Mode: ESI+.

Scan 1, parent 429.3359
[411.3254, 23] (C28H43O2+ (H2O lost))
[393.3147, 14] (C28H41O+ (2 H2O lost))
[287.2000, 12] (C19H27O2+ (C9H18O lost))
[285.1848, 8] (C19H25O2+ (C9H20O lost))
[269.1898, 8] (C19H25O+ (C9H20O2 lost))
[251.1791, 6]
[241.1949, 16] (C18H25+ (C10H20O3 lost))
[191.1066, 18]
[173.0961, 12]
[149.1323, 5] (C11H17+)
[147.1169, 6] (C11H15+)
[145.1012, 6] (C11H13+)
[125.1325, 18] (C9H17+)
[121.1011, 6] (C9H13+)
[109.1012, 5] (C8H13+)
[107.0855, 9] (C8H11+)
[95.0855, 9] (C7H11+)
[93.0699, 9] (C7H9+)
[83.0855, 28] (C6H11+)
[81.0699, 8] (C6H9+)
[69.0700, 100] (C5H9+)
[57.0701, 14] (C4H9+)
Assignment: Level 3: C28H44O3 | [M+H]+ | Ergosterol peroxide or isomer | CC(C)C(C)C=CC(C)C1CCC2C1(C)CCC1C23C=CC2(CC(O)CCC12C)OO3. Elutes at 9.1 min.

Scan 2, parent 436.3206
[436.3209, 90] (C29H42NO2+ precursor)
[324.1956, 100] (C21H26NO2+ (C8H16 lost))
[253.1096, 6]
[57.0701, 30] (C4H9+)
Assignment: Best ion formula, uncertain: C29H42NO2+. Elutes at 9.1 min.
Structure candidates for C29H41NO2 [M+H]+, most likely first: CC(C)(C)CC(C)(C)N=C1OC2(C=C(C(C)(C)C)C(=O)C(C(C)(C)C)=C2)c2ccccc21, p=12% | CC(C)(C)CC(C)(C)N=C1OC2(C=C(C(C)(C)C)C(=O)C=C2C(C)(C)C)c2ccccc21, p=6% | other, p=82%

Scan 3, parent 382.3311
[382.3315, 100] (C23H44NO3+ precursor)
[336.3259, 3]
[178.9458, 1]
[116.0706, 39] (C5H10NO2+)
[111.1167, 1]
[109.1012, 2] (C8H13+)
[99.0440, 2] (C5H7O2+)
[98.0601, 27] (C5H8NO+)
[97.1012, 2] (C7H13+)
[95.0856, 3] (C7H11+)
[85.1011, 4] (C6H13+)
[83.0855, 2] (C6H11+)
[81.0700, 3] (C6H9+)
[71.0856, 7] (C5H11+)
[70.0652, 8]
[69.0699, 2] (C5H9+)
[67.0543, 2] (C5H7+)
[57.0701, 8] (C4H9+)
[56.0497, 2]
[55.0545, 1] (C4H7+)
[55.0181, 1]
Assignment: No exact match. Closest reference: a known compound, CCCCCCCCCCCCCCCCCC(=O)NCCCC(=O)O ([M+H]+ 370.3316), shifted by +12.0000 (+C). Formula C23H43NO3, [M+H]+. Treat the relationship as a lead only. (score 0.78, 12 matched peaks). Elutes at 9.2 min.

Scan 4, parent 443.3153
[443.3146, 13] (C28H43O4+ precursor)
[425.3046, 16]
[173.0961, 5] (C12H13O+)
[149.1325, 7]
[147.1168, 5] (C11H15+)
[145.1012, 6] (C11H13+)
[133.1011, 6] (C10H13+)
[121.1011, 6] (C9H13+)
[121.0647, 7] (C8H9O+)
[119.0855, 7] (C9H11+)
[109.1012, 5] (C8H13+)
[107.0855, 9] (C8H11+)
[105.0699, 7] (C8H9+)
[95.0855, 10] (C7H11+)
[93.0699, 12] (C7H9+)
[83.0855, 23] (C6H11+)
[81.0699, 71] (C6H9+)
[79.0542, 13] (C6H7+)
[69.0699, 100] (C5H9+)
[67.0543, 5] (C5H7+)
[57.0701, 13] (C4H9+)
[55.0545, 9] (C4H7+)
Assignment: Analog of Ergosterol peroxide (CC(C)C(C)C=CC(C)C1CCC2C1(C)CCC1C23C=CC2(CC(O)CCC12C)OO3); mass difference +13.9793, +O -H2. Ion C28H43O4+, neutral C28H42O4. Reads as CH2 oxidized to a carbonyl. The scaffold is a hypothesis. Elutes at 9.2 min.

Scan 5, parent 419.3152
[181.0496, 4] (C9H9O4+)
[167.0339, 3]
[149.0233, 100] (C8H5O3+)
[142.9386, 3]
[127.1481, 4]
[85.1012, 37] (C6H13+)
[71.0856, 64] (C5H11+)
[57.0701, 27] (C4H9+)
Assignment: C26H43O4+ fits the precursor and fragments; [M+H]+ of C26H42O4. Structure not assigned. Elutes at 9.2 min.

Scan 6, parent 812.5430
[184.0733, 100] (C5H15NO4P+)
[124.9998, 10] (C2H6O4P+)
[86.0964, 18] (C5H12N+)
[60.0810, 3]
Assignment: Composition C44H79NO10P+; not identified further. Elutes at 9.2 min.

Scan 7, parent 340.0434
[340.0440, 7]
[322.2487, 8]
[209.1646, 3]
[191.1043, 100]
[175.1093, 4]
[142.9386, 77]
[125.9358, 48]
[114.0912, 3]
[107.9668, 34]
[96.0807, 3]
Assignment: No annotation. Elutes at 9.2 min.

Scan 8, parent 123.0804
[123.0804, 100] (C8H11O+ precursor)
[121.0648, 1]
[108.0568, 5] (C7H8O+•)
[105.0699, 11] (C8H9+ (H2O lost))
[96.0447, 3]
[95.0855, 27] (C7H11+ (CO lost))
[95.0491, 3] (C6H7O+ (C2H4 lost))
[93.0700, 3] (C7H9+ (CH2O lost))
[81.0699, 31] (C6H9+ (C2H2O lost))
[80.0494, 6]
[79.0542, 4] (C6H7+ (C2H4O lost))
[74.9483, 1]
[67.0544, 17] (C5H7+ (C3H4O lost))
[55.0544, 2] (C4H7+ (C4H4O lost))
[54.0696, 1]
Assignment: Likely formula C8H10O ([M+H]+, ion C8H11O+). Elutes at 9.3 min.
Structure candidates for C8H10O [M+H]+, most likely first: 3,4-Xylenol, Cc1ccc(O)cc1C, p=6% | 2-Methylbenzyl alcohol, Cc1ccccc1CO, p=4% | 2,4-dimethylphenol, Cc1ccc(O)c(C)c1, p=4% | 4-Ethylphenol, CCc1ccc(O)cc1, p=4% | 2,6-Xylenol, Cc1cccc(C)c1O, p=4% | other, p=78%

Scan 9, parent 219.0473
[219.0474, 100] (C12H11O2S+ precursor)
[203.1429, 7]
[177.0911, 23]
[164.0834, 7]
[163.0756, 4]
[141.0005, 87] (C6H5O2S+ (C6H6 lost))
[137.0710, 5]
[105.0447, 28]
[95.0492, 99] (C6H7O+ (C6H4OS lost))
[94.0651, 12]
[90.9765, 4]
[82.9449, 15]
[77.0385, 8] (C6H5+ (C6H6O2S lost))
[53.0389, 7] (C4H5+ (C8H6O2S lost))
Assignment: Likely formula C12H10O2S ([M+H]+, ion C12H11O2S+). Elutes at 9.3 min.
Structure candidates for C12H10O2S [M+H]+, most likely first: Diphenylsulfone, O=S(=O)(c1ccccc1)c1ccccc1, p=43% | other, p=57%

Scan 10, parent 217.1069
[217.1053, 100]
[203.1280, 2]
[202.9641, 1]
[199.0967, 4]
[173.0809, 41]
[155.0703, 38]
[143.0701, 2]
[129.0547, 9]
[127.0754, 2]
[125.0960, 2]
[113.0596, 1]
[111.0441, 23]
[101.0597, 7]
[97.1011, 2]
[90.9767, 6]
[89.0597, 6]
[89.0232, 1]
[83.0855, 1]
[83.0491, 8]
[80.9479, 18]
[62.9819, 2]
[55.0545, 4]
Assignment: Unassigned. Elutes at 9.4 min.

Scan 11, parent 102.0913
[102.0913, 64] (C5H12NO+ precursor)
[74.0964, 100] (C4H12N+ (CO lost))
[74.0600, 21] (C3H8NO+ (C2H4 lost))
[72.0808, 26] (C4H10N+ (CH2O lost))
[60.0810, 5] (C3H10N+ (C2H2O lost))
[60.0445, 4]
[58.0653, 36] (C3H8N+ (C2H4O lost))
[56.0497, 21] (C3H6N+ (C2H6O lost))
Assignment: Composition C5H12NO+; not identified further. Elutes at 9.7 min.

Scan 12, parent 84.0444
[84.0444, 100] (C4H6NO+ precursor)
[82.0652, 1]
[76.0564, 1]
[56.0497, 16] (C3H6N+ (CO lost))
[55.9788, 1]
Assignment: Likely formula C4H5NO ([M+H]+, ion C4H6NO+). Elutes at 9.7 min.
Structure candidates for C4H5NO [M+H]+, most likely first: 3-methylideneazetidin-2-one, C=C1CNC1=O, p=8% | 3-ethenylaziridin-2-one, C=CC1NC1=O, p=3% | allyl isocyanate, C=CCN=C=O, p=3% | other, p=86%

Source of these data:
Mass spectrometer: Q Exactive HF
Run type: pooled QC
Method: reverse phase, positive mode, data dependent acquisition, Q Exactive HF
Project: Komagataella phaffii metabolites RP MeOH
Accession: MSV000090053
